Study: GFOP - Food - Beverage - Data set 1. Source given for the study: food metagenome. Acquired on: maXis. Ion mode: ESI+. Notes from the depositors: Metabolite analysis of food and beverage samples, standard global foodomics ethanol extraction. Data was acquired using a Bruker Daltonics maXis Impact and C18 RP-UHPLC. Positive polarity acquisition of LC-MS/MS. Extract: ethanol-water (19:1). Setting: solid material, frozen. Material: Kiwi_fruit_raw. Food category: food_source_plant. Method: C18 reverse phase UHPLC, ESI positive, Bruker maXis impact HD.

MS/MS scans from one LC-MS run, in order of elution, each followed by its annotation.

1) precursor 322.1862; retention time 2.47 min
{86.098, 16} [C5H12N+]  {87.034, 7}  {116.071, 18} [C5H10NO2+]  {127.040, 9} [C6H7O3+]  {128.107, 21} [C7H14NO+]  {138.054, 8}
{143.059, 10}  {156.066, 9} [C7H10NO3+]  {160.134, 24} [C8H18NO2+]  {161.068, 19}  {164.107, 9} [C10H14NO+]  {168.102, 18} [C9H14NO2+]
{170.119, 9} [C9H16NO2+]  {194.117, 9}  {212.128, 53} [C11H18NO3+]  {230.139, 100} [C11H20NO4+ (C3H8O3 lost)]  {231.141, 12}  {238.143, 15}
{248.113, 8} [C10H18NO6+ (C4H10O lost)]  {286.164, 82} [C14H24NO5+ (2 H2O lost)]  {287.167, 9}  {304.176, 43} [C14H26NO6+ (H2O lost)]
Result: Likely formula C14H27NO7 ([M+H]+, ion C14H28NO7+). Class: Carboxylic acids and derivatives.
Ranked candidates for C14H27NO7 [M+H]+: CCOC(=O)C(CC(C)C)NCC(=O)C(O)C(O)C(O)CO (in silico) 0.10; none of these 0.90

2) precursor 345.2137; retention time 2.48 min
{72.082, 10}  {86.097, 26} [C5H12N+]  {87.057, 10} [C3H7N2O+]  {98.024, 12} [C4H4NO2+]  {110.024, 7} [C5H4NO2+]  {120.081, 13}
{124.077, 12} [C7H10NO+]  {127.087, 65} [C6H11N2O+]  {129.104, 7}  {130.086, 8} [C6H12NO2+]  {132.102, 14} [C6H14NO2+]  {141.103, 97} [C7H13N2O+]
{152.070, 32} [C6H8N4O+•]  {157.098, 10} [C7H13N2O2+]  {169.098, 55} [C8H13N2O2+]  {170.099, 8}  {186.124, 100} [C8H16N3O2+]  {187.125, 6}
{201.123, 7} [C9H17N2O3+]  {224.126, 6} [C7H18N3O5+]  {231.171, 6} [C11H23N2O3+]  {311.162, 10}
Result: Likely formula C15H28N4O5 ([M+H]+, ion C15H29N4O5+).
Ranked candidates for C15H28N4O5 [M+H]+: Asn-Val-Leu, CC(C)CC(NC(=O)C(NC(=O)C(N)CC(N)=O)C(C)C)C(=O)O 0.19; Asn-Val-Ile, CCC(C)C(NC(=O)C(NC(=O)C(N)CC(N)=O)C(C)C)C(=O)O 0.05; none of these 0.76

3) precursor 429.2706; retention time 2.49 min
{70.067, 6}  {86.098, 20} [C5H12N+]  {110.072, 10} [C5H8N3+]  {127.087, 3}  {136.077, 4}  {143.118, 3}
{155.083, 3}  {166.061, 3}  {171.114, 7} [C8H15N2O2+]  {183.148, 6}  {199.106, 4}  {199.180, 17} [C11H23N2O+]
{201.122, 3}  {203.103, 100} [C8H15N2O4+]  {204.105, 7}  {211.142, 4} [C6H19N4O4+]  {217.118, 3}  {228.114, 4} [C13H14N3O+]
{269.159, 7}  {284.107, 3}  {301.133, 5}  {427.201, 7}
Result: Likely formula C20H36N4O6 ([M+H]+, ion C20H37N4O6+). Class: Polypeptides.

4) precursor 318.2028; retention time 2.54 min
{72.083, 9}  {84.083, 5}  {86.098, 24}  {88.040, 5} [C3H6NO2+]  {102.094, 6}  {104.053, 6}
{114.092, 23} [C6H12NO+]  {120.082, 8}  {127.050, 18} [C5H7N2O2+]  {128.105, 6}  {136.074, 4}  {141.103, 8} [C7H13N2O+]
{146.118, 21} [C7H16NO2+]  {159.113, 100} [C7H15N2O2+]  {160.117, 9}  {173.130, 6} [C8H17N2O2+]  {187.107, 5}  {201.123, 7} [C9H17N2O3+]
{212.130, 10}  {230.139, 19} [C11H20NO4+ (C3H8N2O lost)]  {238.146, 6} [C13H20NO3+ (CH8N2O2 lost)]  {286.166, 13}
Result: Likely formula C14H27N3O5 ([M+H]+, ion C14H28N3O5+).
Ranked candidates for C14H27N3O5 [M+H]+: Ser-Val-Leu, CC(C)CC(NC(=O)C(NC(=O)C(N)CO)C(C)C)C(=O)O 0.13; Ser-Val-Ile, CCC(C)C(NC(=O)C(NC(=O)C(N)CO)C(C)C)C(=O)O 0.07; none of these 0.80

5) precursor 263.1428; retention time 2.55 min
{61.014, 5}  {72.082, 47}  {74.061, 7} [C3H8NO+]  {84.046, 7}  {84.081, 5} [C5H10N+]  {86.098, 21}
{91.055, 6} [C7H7+]  {102.057, 6}  {104.054, 80} [C4H10NS+]  {116.071, 19} [C5H10NO2+]  {119.048, 6}  {120.081, 9}
{130.069, 5} [C6H12NS+]  {130.087, 24} [C6H12NO2+]  {136.077, 16}  {144.066, 11} [C6H10NO3+]  {147.048, 100} [C6H11O2S+]  {148.098, 24} [C6H14NO3+]
{155.118, 7} [C8H15N2O+]  {164.075, 80} [C6H14NO2S+ (C5H9NO lost)]  {165.078, 5}  {166.068, 5} [C9H12NS+ (C2H11NO3 lost)]
Result: Likely formula C11H22N2O3S ([M+H]+, ion C11H23N2O3S+).
Ranked candidates for C11H22N2O3S [M+H]+: COC(=O)C(CCSC)NC(=O)C(N)C(C)C (in silico) 0.19; none of these 0.81

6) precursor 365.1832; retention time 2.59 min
{84.046, 8}  {86.097, 4} [C5H12N+]  {116.071, 3}  {120.081, 100}  {121.084, 9}  {136.076, 32}
{137.081, 3}  {144.066, 86} [C6H10NO3+]  {145.070, 5}  {161.093, 22} [C6H13N2O3+]  {177.103, 30} [C10H13N2O+]
Result: Likely formula C17H24N4O5 ([M+H]+, ion C17H25N4O5+).
Ranked candidates for C17H24N4O5 [M+H]+: COC(=O)C(CCC(N)=O)NC(=O)C(Cc1ccccc1)NC(=O)CN (in silico) 0.20; none of these 0.80

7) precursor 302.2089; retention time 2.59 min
{72.082, 33}  {84.079, 3}  {86.098, 12}  {110.072, 5} [C5H8N3+]  {120.081, 11}  {129.103, 5}
{132.083, 4}  {132.103, 5} [C6H14NO2+]  {136.073, 2}  {143.118, 100} [C7H15N2O+]  {144.070, 2}  {144.122, 7}
{156.077, 2}  {159.092, 6} [C10H11N2+]  {161.065, 3}  {164.106, 2}  {171.114, 10} [C8H15N2O2+]  {212.129, 6} [C11H18NO3+ (C3H10N2O lost)]
{230.140, 5} [C11H20NO4+ (C3H8N2 lost)]  {231.174, 5}  {286.165, 4}
Result: Likely formula C14H27N3O4 ([M+H]+, ion C14H28N3O4+).
Ranked candidates for C14H27N3O4 [M+H]+: Ala-Val-Leu, CC(C)CC(NC(=O)C(NC(=O)C(C)N)C(C)C)C(=O)O 0.09; Ala-Val-Ile, CCC(C)C(NC(=O)C(NC(=O)C(C)N)C(C)C)C(=O)O 0.09; none of these 0.82

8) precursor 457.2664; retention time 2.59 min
{70.067, 20}  {86.097, 11} [C5H12N+]  {102.054, 9}  {129.103, 8}  {136.076, 21}  {137.062, 8}
{147.080, 10} [C10H11O+]  {157.096, 9}  {167.083, 8} [C8H11N2O2+]  {169.134, 37} [C9H17N2O+]  {179.070, 14} [C8H9N3O2+•]  {183.149, 100} [C10H19N2O+]
{184.153, 13}  {187.143, 15}  {196.098, 13} [C10H14NO3+]  {197.129, 40} [C10H17N2O2+]  {211.145, 50} [C11H19N2O2+]  {261.145, 29} [C11H21N2O5+]
{310.214, 10} [C16H28N3O3+]  {358.197, 70} [C16H28N3O6+ (C5H9NO lost)]  {359.202, 11}  {457.268, 24} [C21H37N4O7+ (precursor)]
Result: Likely formula C21H36N4O7 ([M+H]+, ion C21H37N4O7+). Class: Polypeptides.

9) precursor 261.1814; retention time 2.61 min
{69.072, 5}  {70.066, 4}  {72.083, 5}  {74.062, 23}  {84.046, 8}  {84.082, 7}
{86.098, 84} [C5H12N+]  {91.056, 8}  {102.056, 12} [C4H8NO2+]  {104.053, 9}  {120.080, 5}  {130.087, 65} [C6H12NO2+]
{131.090, 4}  {136.076, 26}  {137.060, 5} [C8H9O2+]  {144.102, 6} [C7H14NO2+]  {147.047, 16}  {148.097, 100} [C6H14NO3+]
{149.101, 6}  {158.080, 7}  {164.073, 8}  {209.128, 5}
Result: Likely formula C12H24N2O4 ([M+H]+, ion C12H25N2O4+). Class: Carboxylic acids and derivatives.
Ranked candidates for C12H24N2O4 [M+H]+: CCOC(=O)C(NC(=O)C(N)C(C)CC)C(C)O (in silico) 0.20; none of these 0.80

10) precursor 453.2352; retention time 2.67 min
{86.098, 29} [C5H12N+]  {119.048, 2}  {120.065, 3}  {120.082, 2}  {136.076, 92}  {137.080, 7}
{183.150, 4}  {193.098, 100} [C10H13N2O2+]  {194.102, 13}  {207.114, 2}  {209.101, 2}  {215.139, 3}
{221.093, 23} [C11H13N2O3+]  {222.096, 2}  {233.149, 11}  {249.161, 2}  {358.198, 2}
Result: Ion formula C21H33N4O7+; adduct and structure open. Class: Polypeptides.

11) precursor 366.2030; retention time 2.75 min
{86.098, 26}  {102.056, 9} [C4H8NO2+]  {119.050, 7} [C8H7O+]  {120.081, 100}  {121.087, 10}  {121.100, 9}
{133.062, 10} [C4H9N2O3+]  {136.076, 46}  {148.062, 6} [C5H10NO4+]  {157.134, 27} [C8H17N2O+]  {165.055, 18} [C9H9O3+]  {167.107, 12} [C10H15O2+]
{181.062, 10} [C8H9N2O3+]  {182.082, 31} [C9H12NO3+]  {185.125, 6}  {191.118, 12} [C11H15N2O+]  {199.072, 17} [C8H11N2O4+]  {216.098, 6} [C8H14N3O4+]
{226.082, 17} [C9H12N3O4+]  {233.128, 7} [C13H17N2O2+]  {244.094, 13} [C9H14N3O5+]  {253.120, 8} [C12H17N2O4+]
Result: Likely formula C18H27N3O5 ([M+H]+, ion C18H28N3O5+).
Ranked candidates for C18H27N3O5 [M+H]+: Leu-Ala-Tyr, CC(C)CC(N)C(=O)NC(C)C(=O)NC(Cc1ccc(O)cc1)C(=O)O 0.16; Ile-Ala-Tyr, CCC(C)C(N)C(=O)NC(C)C(=O)NC(Cc1ccc(O)cc1)C(=O)O 0.08; Ala-Leu-Tyr, CC(C)CC(NC(=O)C(C)N)C(=O)NC(Cc1ccc(O)cc1)C(=O)O 0.06; none of these 0.70

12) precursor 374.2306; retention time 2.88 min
{72.083, 12}  {84.047, 7}  {86.098, 62}  {87.102, 4}  {102.056, 8} [C4H8NO2+]  {110.073, 3}
{116.072, 4}  {129.104, 2}  {144.066, 55} [C6H10NO3+]  {145.068, 3}  {162.077, 100} [C6H12NO4+]  {163.081, 6}
{185.166, 52} [C10H21N2O+]  {186.170, 4}  {213.161, 7} [C11H21N2O2+]  {261.146, 24} [C11H21N2O5+]
Result: Likely formula C17H31N3O6 ([M+H]+, ion C17H32N3O6+).

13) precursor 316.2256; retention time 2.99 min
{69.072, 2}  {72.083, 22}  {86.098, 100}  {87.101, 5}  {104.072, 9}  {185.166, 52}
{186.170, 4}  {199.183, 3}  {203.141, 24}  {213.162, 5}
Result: Not annotated.

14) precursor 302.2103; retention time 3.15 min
{70.068, 3}  {72.083, 53}  {84.083, 5}  {86.098, 4}  {110.071, 4}  {112.089, 2}
{120.081, 9}  {129.103, 14}  {132.103, 35} [C6H14NO2+]  {136.076, 4}  {143.119, 100} [C7H15N2O+]  {144.067, 7}
{144.121, 7}  {161.093, 4}  {171.115, 7}  {172.113, 2}  {231.174, 6}
Result: Likely formula C14H27N3O4 ([M+H]+, ion C14H28N3O4+).
Ranked candidates for C14H27N3O4 [M+H]+: Ala-Val-Leu, CC(C)CC(NC(=O)C(NC(=O)C(C)N)C(C)C)C(=O)O 0.09; Ala-Val-Ile, CCC(C)C(NC(=O)C(NC(=O)C(C)N)C(C)C)C(=O)O 0.09; none of these 0.82

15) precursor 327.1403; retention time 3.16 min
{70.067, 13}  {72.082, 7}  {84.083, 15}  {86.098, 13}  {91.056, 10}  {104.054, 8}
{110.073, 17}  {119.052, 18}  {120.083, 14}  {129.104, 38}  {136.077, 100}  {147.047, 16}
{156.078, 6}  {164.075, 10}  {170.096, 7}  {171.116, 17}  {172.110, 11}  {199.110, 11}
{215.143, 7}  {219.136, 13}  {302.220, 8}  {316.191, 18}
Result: No annotation.

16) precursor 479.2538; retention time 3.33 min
{70.068, 24}  {86.098, 10}  {136.077, 14}  {157.098, 56} [C7H13N2O2+]  {158.102, 5}  {165.056, 7}
{167.083, 5} [C8H11N2O2+]  {182.083, 31} [C9H12NO3+]  {183.151, 28} [C10H19N2O+]  {185.094, 61} [C8H13N2O3+]  {186.097, 6}  {203.104, 8} [C8H15N2O4+]
{211.146, 23} [C11H19N2O2+]  {223.110, 11} [C11H15N2O3+]  {251.104, 10} [C12H15N2O4+]  {269.115, 64} [C12H17N2O5+]  {270.119, 9}  {298.178, 8} [C14H24N3O4+]
{348.157, 6} [C17H22N3O5+]  {366.169, 100}  {367.171, 21}  {479.253, 18} [C23H35N4O7+ (precursor)]
Result: Likely formula C23H34N4O7 ([M+H]+, ion C23H35N4O7+). Class: Polypeptides.

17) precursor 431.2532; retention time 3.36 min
{72.083, 28}  {86.098, 93}  {102.056, 13} [C4H8NO2+]  {110.073, 12}  {120.081, 25}  {129.104, 12}
{136.077, 38}  {143.119, 100} [C7H15N2O+]  {144.067, 12} [C6H10NO3+]  {148.062, 56}  {157.136, 61}  {159.093, 13}
{162.078, 20}  {171.114, 67} [C8H15N2O2+]  {183.114, 14} [C9H15N2O2+]  {184.076, 17} [C12H10NO+]  {185.131, 17}  {185.165, 15} [C10H21N2O+]
{186.125, 12} [C8H16N3O2+]  {188.074, 15}  {201.125, 12} [C9H17N2O3+]  {261.146, 44} [C11H21N2O5+]
Result: Likely formula C19H34N4O7 ([M+H]+, ion C19H35N4O7+). Class: Polypeptides.

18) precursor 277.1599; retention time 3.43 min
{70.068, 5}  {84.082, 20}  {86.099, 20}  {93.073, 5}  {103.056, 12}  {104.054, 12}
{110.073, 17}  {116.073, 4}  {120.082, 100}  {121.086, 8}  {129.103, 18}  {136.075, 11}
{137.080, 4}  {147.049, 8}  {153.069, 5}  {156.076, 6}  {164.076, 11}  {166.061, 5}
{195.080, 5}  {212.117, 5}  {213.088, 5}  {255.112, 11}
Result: Unknown.

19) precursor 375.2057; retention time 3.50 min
{72.083, 8}  {86.098, 3}  {118.067, 2}  {132.082, 4}  {143.119, 33} [C7H15N2O+]  {144.082, 6} [C10H10N+]
{144.122, 2}  {146.061, 31} [C9H8NO+]  {147.065, 3}  {159.093, 15} [C10H11N2+]  {170.061, 3}  {171.115, 3}
{188.072, 100} [C11H10NO2+]  {189.076, 10}  {205.099, 14} [C11H13N2O2+]  {215.141, 3}
Result: Likely formula C19H26N4O4 ([M+H]+, ion C19H27N4O4+).
Ranked candidates for C19H26N4O4 [M+H]+: CC(C)CC(NC(=O)CN)C(=O)NC(Cc1c[nH]c2ccccc12)C(=O)O 0.07; CCC(C)C(NC(=O)CN)C(=O)NC(Cc1c[nH]c2ccccc12)C(=O)O 0.04; none of these 0.89

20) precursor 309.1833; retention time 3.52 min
{72.082, 2}  {84.081, 3}  {86.098, 16}  {91.056, 4}  {110.073, 6}  {119.051, 10}
{120.082, 12}  {129.103, 5}  {130.066, 5} [C9H8N+]  {136.077, 100}  {137.060, 35} [C8H9O2+]  {138.065, 3}
{147.046, 9}  {151.077, 6}  {170.095, 6}  {179.072, 28}  {180.074, 2}  {193.089, 4}
{196.099, 22} [C13H12N2+•]  {210.114, 4} [C11H16NO3+ (C5H9NO lost)]
Result: Likely formula C16H24N2O4 ([M+H]+, ion C16H25N2O4+). Class: Carboxylic acids and derivatives.
Ranked candidates for C16H24N2O4 [M+H]+: COC(=O)C(Cc1ccc(O)cc1)NC(=O)C(N)CC(C)C 0.30; none of these 0.70

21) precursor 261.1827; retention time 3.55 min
{74.062, 27}  {84.082, 4}  {86.098, 100}  {87.101, 4}  {101.073, 7}  {103.055, 6} [C8H7+]
{110.073, 6}  {120.082, 47}  {121.087, 5}  {126.131, 6}  {130.067, 5} [C9H8N+]  {132.083, 4}
{142.126, 18}  {143.123, 6}  {158.119, 4}  {159.093, 9} [C10H11N2+]  {160.135, 100} [C8H18NO2+]  {161.138, 8}
{169.134, 11} [C9H17N2O+ (C3H8O3 lost)]  {170.061, 4}  {172.109, 5}  {187.146, 32} [C9H19N2O2+ (C3H6O2 lost)]
Result: Likely formula C12H24N2O4 ([M+H]+, ion C12H25N2O4+). Class: Carboxylic acids and derivatives.
Ranked candidates for C12H24N2O4 [M+H]+: CCOC(=O)C(NC(=O)C(N)C(C)O)C(C)CC (in silico) 0.19; none of these 0.81

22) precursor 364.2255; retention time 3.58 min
{72.083, 56}  {73.086, 3}  {86.098, 10}  {104.054, 20}  {110.073, 6}  {120.082, 31}
{129.102, 3}  {136.077, 11}  {147.048, 12}  {155.119, 4}  {158.101, 36}  {164.075, 21}
{166.088, 24} [C9H12NO2+]  {171.151, 100} [C9H19N2O+]  {172.153, 6}  {173.129, 16} [C8H17N2O2+]  {199.146, 11} [C10H19N2O2+]  {203.123, 29}
{204.125, 3}  {205.120, 3}  {263.146, 3}  {265.157, 12} [C14H21N2O3+ (C5H9NO lost)]
Result: Likely formula C19H29N3O4 ([M+H]+, ion C19H30N3O4+).
Ranked candidates for C19H29N3O4 [M+H]+: Val-Val-Phe, CC(C)C(N)C(=O)NC(C(=O)NC(Cc1ccccc1)C(=O)O)C(C)C 0.29; none of these 0.71

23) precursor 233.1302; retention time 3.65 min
{115.056, 12} [C9H7+]  {116.061, 3}  {117.059, 15}  {118.066, 20} [C8H8N+]  {130.066, 42} [C9H8N+ indolylmethyl (quinolinium)]  {131.071, 4}
{132.082, 93} [C9H10N+]  {133.085, 6}  {142.066, 33} [C10H8N+ (C3H9NO2 lost)]  {143.074, 100} [C10H9N+•]  {144.081, 39} [C10H10N+ (C3H7NO2 lost)]  {145.085, 3}
{146.061, 27} [C9H8NO+ (C4H9NO lost)]  {157.089, 2}  {158.086, 2}  {159.093, 78} [C10H11N2+ tryptophan immonium]  {160.095, 6}  {170.061, 16} [C11H8NO+ (C2H9NO lost)]
{172.113, 5} [C12H14N+ (CH3NO2 lost)]  {174.093, 25} [C11H12NO+ (C2H5NO lost)]  {188.072, 3} [C11H10NO2+ (C2H7N lost)]  {216.103, 10} [C13H14NO2+ (NH3 lost)]
Result: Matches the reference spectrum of Tryptophan ethyl ester. Formula C13H16N2O2, ion [M+H]+, structure CCOC(=O)C(N)Cc1c[nH]c2ccccc12.

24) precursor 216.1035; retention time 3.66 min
{115.055, 12} [C9H7+]  {116.062, 5}  {117.060, 6}  {118.066, 23} [C8H8N+ (C5H6O2 lost)]  {130.066, 16} [C9H8N+ (C4H6O2 lost)]  {142.066, 23} [C10H8N+ (C3H6O2 lost)]
{143.074, 100} [C10H9N+•]  {144.080, 26}  {146.062, 16} [C9H8NO+ (C4H6O lost)]  {157.091, 2}  {170.061, 12} [C11H8NO+ (C2H6O lost)]  {174.093, 6} [C11H12NO+ (C2H2O lost)]
Result: Ion formula C13H14NO2+; adduct and structure open. Class: Indoles and derivatives.

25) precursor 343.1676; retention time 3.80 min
{70.068, 9}  {86.098, 21} [C5H12N+]  {103.056, 7} [C8H7+]  {110.073, 9}  {119.051, 7}  {120.082, 100}
{121.085, 9}  {129.103, 5}  {136.077, 53}  {137.061, 23}  {147.045, 8} [C9H7O2+]  {156.078, 11}
{169.134, 5} [C9H17N2O+]  {179.070, 21} [C10H11O3+]  {183.149, 6}  {185.165, 8}  {196.098, 11} [C10H14NO3+]  {211.157, 7}
{228.182, 6}  {243.171, 11}  {287.150, 5}  {341.267, 7}
Result: Likely formula C19H22N2O4 ([M+H]+, ion C19H23N2O4+). Class: Carboxylic acids and derivatives.
Ranked candidates for C19H22N2O4 [M+H]+: COC(=O)C(Cc1ccc(O)cc1)NC(=O)C(N)Cc1ccccc1 (in silico) 0.19; none of these 0.81
